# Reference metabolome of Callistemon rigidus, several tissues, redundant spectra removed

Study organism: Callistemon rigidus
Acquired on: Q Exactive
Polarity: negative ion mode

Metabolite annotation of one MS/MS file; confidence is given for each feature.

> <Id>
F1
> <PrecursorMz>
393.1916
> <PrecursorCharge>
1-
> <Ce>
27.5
[85.066, 0.04] C5H9O-
[87.045, 0.05] C4H7O2-
[99.045, 0.04] C5H7O2-
[111.045, 0.17] C6H7O2-
[123.082, 0.05] C8H11O-
[125.025, 0.07] C6H5O3-
[141.056, 0.04]
[169.051, 0.05] C8H9O4-
[193.087, 0.04] C11H13O3-
[195.066, 0.30] C10H11O4-
[209.082, 0.07] C11H13O4-
[237.077, 0.04]
[375.181, 1.00] C21H27O6-
[376.185, 0.13]
ID: Composition C21H29O7-; not identified further. Estimated probability 1.00.

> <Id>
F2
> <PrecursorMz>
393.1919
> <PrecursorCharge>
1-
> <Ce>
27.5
[111.045, 0.22] C6H7O2-
[113.025, 0.09] C5H5O3-
[183.066, 0.24] C9H11O4-
[193.051, 0.08] C10H9O4-
[195.066, 0.27] C10H11O4-
[197.046, 0.16] C9H9O5-
[207.067, 0.19] C11H11O4-
[211.061, 0.18] C10H11O5-
[223.061, 0.16] C11H11O5-
[225.077, 0.18] C11H13O5-
[239.056, 0.13] C11H11O6-
[240.064, 0.15] C11H12O6-•
[375.143, 0.07]
[393.192, 1.00] precursor
ID: Composition C21H29O7-; not identified further. Estimated probability 0.99.

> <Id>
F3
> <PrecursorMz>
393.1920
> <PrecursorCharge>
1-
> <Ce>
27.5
[87.045, 0.10] C4H7O2-
[109.029, 0.05] C6H5O2-
[109.066, 0.05] C7H9O-
[111.045, 0.63] C6H7O2-
[169.051, 0.28] C8H9O4-
[179.072, 0.11] C10H11O3-
[193.087, 0.05] C11H13O3-
[195.066, 0.11] C10H11O4-
[207.066, 0.22] C11H11O4-
[208.074, 0.10] C11H12O4-•
[221.083, 0.12] C12H13O4-
[223.061, 0.06] C11H11O5-
[277.108, 0.05] C15H17O5-
[393.192, 1.00] precursor
ID: Composition C21H29O7-; not identified further. Estimated probability 1.00.
